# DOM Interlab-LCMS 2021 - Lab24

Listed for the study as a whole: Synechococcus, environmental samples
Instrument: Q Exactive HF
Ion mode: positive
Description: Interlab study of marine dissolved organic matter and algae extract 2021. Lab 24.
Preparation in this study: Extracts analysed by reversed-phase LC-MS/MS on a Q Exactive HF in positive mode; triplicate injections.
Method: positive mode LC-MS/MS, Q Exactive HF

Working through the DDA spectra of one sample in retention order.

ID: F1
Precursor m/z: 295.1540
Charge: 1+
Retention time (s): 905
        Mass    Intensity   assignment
    175.0754           40  C11H11O2+
    175.1118           38   C12H15O+
    189.0910           55  C12H13O2+
    203.0703           42
    203.1066           51  C13H15O2+
    207.1017           36  C12H15O3+
    217.0860           50  C13H13O3+
    217.1225           66  C14H17O2+
    221.0811           44  C12H13O4+
    235.0966           76  C13H15O4+
    235.1330           61  C14H19O3+
    245.1171           43  C15H17O3+
    249.1124           39  C14H17O4+
    249.1488           38  C15H21O3+
    263.0912           52
    263.1273           56  C15H19O4+
    277.1434           71  C16H21O4+
    295.1542          100  precursor
Assignment: Likely formula C16H22O5 ([M+H]+, ion C16H23O5+).

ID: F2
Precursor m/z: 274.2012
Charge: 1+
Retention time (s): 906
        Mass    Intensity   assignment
     85.0649            4     C5H9O+
    107.0856           11     C8H11+
    109.1013           90     C8H13+
    121.1013            6     C9H13+
    127.1118           31    C8H15O+
    144.0657            7
    147.1169           24    C11H15+
    149.0964           13   C10H13O+
    161.1324           11    C12H17+
    165.1275           29   C11H17O+
    179.1431            7   C12H19O+
    189.1274           25   C13H17O+
    197.1537           19  C12H21O2+
    207.1381          100  C13H19O2+
    221.1535            6  C14H21O2+
    225.1126            5
    225.1486           81  C13H21O3+
    239.1644           51  C14H23O3+
Assignment: Ion formula C14H28NO4+; adduct and structure open.

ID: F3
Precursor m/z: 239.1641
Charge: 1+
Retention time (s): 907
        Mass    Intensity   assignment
    109.1012           43     C8H13+
    113.0597           10    C6H9O2+
    119.0856            7     C9H11+
    121.1012            7     C9H13+
    133.1012            7    C10H13+
    137.0961            7    C9H13O+
    147.1168           14    C11H15+
    149.0961            9   C10H13O+
    161.0962            7   C11H13O+
    163.1118           13   C11H15O+
    179.0703           11
    179.1066           14  C11H15O2+
    189.1275           14   C13H17O+
    207.1017           11
    207.1380           13  C13H19O2+
    221.1173           10
    221.1536           15  C14H21O2+
    239.1642          100  precursor
Assignment: Ion formula C14H23O3+; adduct and structure open. Possibly an in-source product of F2.

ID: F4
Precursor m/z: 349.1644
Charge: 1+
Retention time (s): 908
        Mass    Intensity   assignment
    215.1066           24  C14H15O2+
    229.0860           24  C14H13O3+
    229.1225           29  C15H17O2+
    243.1017           28  C15H15O3+
    243.1382           36  C16H19O2+
    257.1164           25
    257.1534           22  C17H21O2+
    271.1327           43  C17H19O3+
    275.1275           22  C16H19O4+
    285.1477           30
    289.1070           32  C16H17O5+
    289.1432           41  C17H21O4+
    299.1277           22  C18H19O4+
    303.1590           37  C18H23O4+
    317.1012           21
    317.1365           36
    331.1536           52  C19H23O5+
    349.1633          100  precursor
Assignment: Ion formula C19H25O6+; adduct and structure open.

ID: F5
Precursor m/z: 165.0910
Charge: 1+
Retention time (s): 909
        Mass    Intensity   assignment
     67.0544            3
     91.0543           20      C7H7+
     93.0700            5      C7H9+
     95.0856            4
    105.0700            5      C8H9+
    109.0649            2
    109.1012            7     C8H13+
    119.0856          100     C9H11+
    123.0805            5    C8H11O+
    129.0699            3
    137.0962           76    C9H13O+
    147.0805           28   C10H11O+
    165.0911           38  precursor
Assignment: Ion formula C10H13O2+; adduct and structure open.

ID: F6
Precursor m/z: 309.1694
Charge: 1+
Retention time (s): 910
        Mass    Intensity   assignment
    161.0963           39   C11H13O+
    175.0755           40  C11H11O2+
    189.0911           66  C12H13O2+
    203.1068           78  C13H15O2+
    217.0861           66
    217.1226           48  C14H17O2+
    231.1018          100  C14H15O3+
    231.1380           57  C15H19O2+
    235.0967           38  C13H15O4+
    245.1174           41  C15H17O3+
    249.1124           90  C14H17O4+
    259.0969           37
    263.1280           48  C15H19O4+
    277.1071           82
    277.1431           44  C16H21O4+
    291.1227           57
    291.1591           61  C17H23O4+
    309.1696           62  precursor
Assignment: Ion formula C17H25O5+; adduct and structure open.

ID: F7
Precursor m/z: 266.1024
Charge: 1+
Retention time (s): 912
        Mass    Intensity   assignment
    118.0652           18     C8H8N+
    146.0602           49    C9H8NO+
    174.0552            7  C10H8NO2+
    178.0863            3
    188.0707           12 C11H10NO2+
    206.0813          100 C11H12NO3+
    206.1175            3
    234.0755            5 C12H12NO4+
    266.1034            3  precursor
Assignment: Likely formula C13H15NO5 ([M+H]+, ion C13H16NO5+). Likely class: Carboxylic acids and derivatives.
Structure candidates for C13H15NO5 [M+H]+, most likely first: COC(=O)C(=O)NC(Cc1ccccc1)C(=O)OC, p=33%; not listed, p=67%

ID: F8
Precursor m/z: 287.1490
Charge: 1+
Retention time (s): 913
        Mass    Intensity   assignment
    111.1169           28     C8H15+
    135.0806           34    C9H11O+
    149.0963           51   C10H13O+
    159.0804           19   C11H11O+
    163.0755           25
    177.0911          100  C11H13O2+
    181.0859           19  C10H13O3+
    191.1067           22  C12H15O2+
    195.1019           45  C11H15O3+
    199.1118           25
    205.0861           45  C12H13O3+
    209.1173           52  C12H17O3+
    223.0969           32  C12H15O4+
    227.0705           21
    227.1069           45
    237.1124           83  C13H17O4+
    255.1245           26
    269.1167           19
Assignment: Likely formula C14H22O6 ([M+H]+, ion C14H23O6+).
